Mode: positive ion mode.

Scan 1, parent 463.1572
463.1577	100	C21H28NaO10+ precursor
205.0472	18	C9H10NaO4+
266.0761	10	C11H15NaO6+•
416.6888	2
437.9780	2
69.0166	1
ID: Composition C21H28NaO10+; not identified further. (p = 0.93). It comes off at 3.6 min.

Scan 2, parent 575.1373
575.1368	100	C25H28NaO14+ precursor
421.1104	14	C18H22NaO10+
557.1269	11	C25H26NaO13+ loss of H2O
97.0290	2	C5H5O2+
413.2524	1
339.0674	1	C13H16NaO9+
321.0572	1	C13H14NaO8+
259.0579	1	C12H12NaO5+
335.0937	1	C11H20NaO10+
335.1273	1
331.1020	1
ID: Best ion formula, uncertain: C25H28NaO14+. (p = 0.81). It comes off at 4.9 min.

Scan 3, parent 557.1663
123.0442	100	C7H7O2+
139.0390	37	C7H7O3+
151.0390	13	C8H7O3+
273.0757	13	C15H13O5+
105.0339	11	C7H5O+
85.0289	7	C4H5O2+
ID: Composition C28H29O12+; not identified further. Likely class: Flavonoids. (p = 1.00). It comes off at 5.0 min.

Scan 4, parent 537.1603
297.0757	100	C17H13O5+
309.0757	100	C18H13O5+
243.0651	75	C14H11O4+
339.0862	67	C19H15O6+
255.0651	52	C15H11O4+
321.0757	45
357.0960	42	C19H17O7+
375.1083	28	C19H19O8+
105.0338	22	C7H5O+
137.0600	13	C8H9O2+
327.0870	12	C18H15O6+
151.0390	10	C8H7O3+
85.0289	9	C4H5O2+
205.0859	8	C12H13O3+
267.0647	6	C16H11O4+
357.1341	6	C20H21O6+
363.0845	6
231.0652	5	C13H11O4+
219.0291	4	C11H7O5+
405.0956	4	C23H17O7+
ID: Composition C25H29O13+; not identified further. (p = 1.00). It comes off at 4.2 min.

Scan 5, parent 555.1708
297.0758	100	C17H13O5+
255.0650	86	C15H11O4+
273.0756	73	C15H13O5+
309.0756	70
243.0653	42	C14H11O4+
339.0865	35
321.0753	26
357.0973	21	C19H17O7+
105.0339	20	C7H5O+
375.1076	17	C19H19O8+
231.0657	10	C13H11O4+
195.0291	10	C9H7O5+
327.0865	7	C18H15O6+
85.0290	7	C4H5O2+
177.0180	6	C9H5O4+
269.0803	5	C16H13O4+
ID: C25H31O14+; most likely C25H30O14 as [M+H]+. No structure assigned. Likely class: Organooxygen compounds. (p = 0.99). It comes off at 3.5 min.
Chance of each structure for C25H30O14 [M+H]+: 0.05 O=C(c1ccccc1)c1c(O)cc(OC2OC(CO)C(O)C(O)C2O)c(C2OC(CO)C(O)C(O)C2O)c1O (in silico) | 0.03 O=C(c1ccccc1)c1c(O)cc(O)c(C2OC(CO)C(O)C(O)C2O)c1OC1OC(CO)C(O)C(O)C1O (in silico) | 0.03 O=C(c1ccccc1)c1c(OC2OC(CO)C(O)C(O)C2O)cc(O)c(C2OC(CO)C(O)C(O)C2O)c1O (in silico) | 0.89 not listed

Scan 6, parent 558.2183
163.0754	100	C10H11O2+
313.1074	81
189.0546	50	C11H9O3+
207.0653	39	C11H11O4+
131.0491	32	C9H7O+
137.0599	28	C8H9O2+
343.1177	26
207.1016	25	C12H15O3+
219.0654	24	C12H11O4+
331.1172	20	C18H19O6+
179.0701	15	C10H11O3+
162.0675	15	C10H10O2+•
325.1080	15
161.0595	12	C10H9O2+
271.0970	11	C16H15O4+
147.0442	11	C9H7O2+
151.0754	10	C9H11O2+
189.0904	9	C12H13O2+
283.0959	9	C17H15O4+
331.1543	9	C19H23O5+
287.1281	8	C17H19O4+
127.0390	8	C6H7O3+
313.1425	8	C19H21O4+
165.0540	8	C9H9O3+
307.0971	6
311.0911	6
149.0601	5	C9H9O2+
85.0289	5	C4H5O2+
181.0859	5	C10H13O3+
295.0963	5	C18H15O4+
167.0704	4	C9H11O3+
177.0547	4	C10H9O3+
ID: C25H36NO13+; most likely C25H32O13 as [M+NH4]+. No structure assigned. (p = 0.99). It comes off at 4.0 min.

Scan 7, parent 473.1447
97.0289	100	C5H5O2+
105.0339	75	C7H5O+
193.0496	19	C10H9O4+
455.1343	12	C24H23O9+ loss of H2O
125.0235	9	C6H5O3+
137.0599	6	C8H9O2+
165.0546	5	C9H9O3+
333.0966	4	C17H17O7+
81.0340	4	C5H5O+
99.0446	4	C5H7O2+
ID: Composition C24H25O10+; not identified further. (p = 0.97). It comes off at 4.9 min.

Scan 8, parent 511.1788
511.1783	100	C22H32NaO12+ precursor
317.0838	12	C11H18NaO9+
494.1748	11	C22H31NaO11+•
335.0795	5
335.1130	5	C17H19O7+
167.0704	3	C9H11O3+
176.9417	3
163.1889	2
52.0416	2
ID: Composition C22H32NaO12+; not identified further. (p = 0.90). It comes off at 4.8 min.

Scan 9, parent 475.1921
145.0495	100	C6H9O4+
85.0289	83	C4H5O2+
127.0393	32	C6H7O3+
163.0601	29	C6H11O5+
97.0287	15	C5H5O2+
335.0472	9
109.0289	8	C6H5O2+
91.0393	7	C3H7O3+
69.0341	6	C4H5O+
335.0975	5
335.0125	5
335.2206	5
154.8378	5
398.1690	5
434.4816	4
361.8506	4
82.9247	4
61.0290	4
ID: C20H27NO11, seen as [M+NH4]+. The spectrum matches amygdalin, N#CC(OC1OC(COC2OC(CO)C(O)C(O)C2O)C(O)C(O)C1O)c1ccccc1 (MSI level 2). A positional isomer or stereoisomer could give the same spectrum. Compound class: Organic oxygen compounds / Organooxygen compounds. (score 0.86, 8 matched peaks). It comes off at 3.4 min.

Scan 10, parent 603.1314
457.0740	100	C20H18NaO11+
603.1318	60	C26H28NaO15+ precursor
325.0318	31	C15H10NaO7+
471.0900	10	C21H20NaO11+
155.0316	6	C5H8NaO4+
ID: C26H28NaO15+; most likely C26H28O15 as [M+Na]+. No structure assigned. Likely class: Flavonoids. (p = 1.00). It comes off at 4.1 min.

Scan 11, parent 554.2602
345.1695	100	C20H25O5+
177.0910	64	C11H13O2+
301.1433	37	C18H21O4+
327.1589	32	C20H23O4+
165.0910	26	C10H13O2+
151.0754	14	C9H11O2+
221.1172	12
189.0909	12	C12H13O2+
315.1590	7	C19H23O4+
299.1279	6	C18H19O4+
357.1695	6	C21H25O5+
207.1016	5	C12H15O3+
175.0754	5	C11H11O2+
269.1172	4	C17H17O3+
ID: Level 3: C27H36O11 | [M+NH4]+ | COc1ccc(C2Oc3c(OC)cc(CCCO)cc3C2COC2OC(CO)C(O)C(O)C2O)cc1OC or isomer. (Phenylpropanoids and polyketides / 2-arylbenzofuran flavonoids). It comes off at 5.1 min.

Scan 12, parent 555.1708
297.0756	100	C17H13O5+
255.0650	90	C15H11O4+
273.0755	75	C15H13O5+
309.0755	65
243.0651	43	C14H11O4+
339.0862	33
321.0754	27
357.0966	25	C19H17O7+
105.0338	22	C7H5O+
375.1085	14	C19H19O8+
85.0289	12	C4H5O2+
195.0287	11	C9H7O5+
231.0649	9	C13H11O4+
327.0866	8	C18H15O6+
177.0181	5	C9H5O4+
269.0810	5	C16H13O4+
267.0651	5	C16H11O4+
ID: C25H31O14+; most likely C25H30O14 as [M+H]+. No structure assigned. Likely class: Organooxygen compounds. (p = 0.99). It comes off at 4.2 min.
Chance of each structure for C25H30O14 [M+H]+: 0.05 O=C(c1ccccc1)c1c(O)cc(OC2OC(CO)C(O)C(O)C2O)c(C2OC(CO)C(O)C(O)C2O)c1O (in silico) | 0.03 O=C(c1ccccc1)c1c(O)cc(O)c(C2OC(CO)C(O)C(O)C2O)c1OC1OC(CO)C(O)C(O)C1O (in silico) | 0.03 O=C(c1ccccc1)c1c(OC2OC(CO)C(O)C(O)C2O)cc(O)c(C2OC(CO)C(O)C(O)C2O)c1O (in silico) | 0.89 not listed

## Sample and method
Organism: Amelanchier arborea
Acquired on: Orbitrap Fusion
Material: stem
Setting: botanical garden, adult live plants
Title: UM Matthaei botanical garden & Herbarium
Tags: Plant peptides
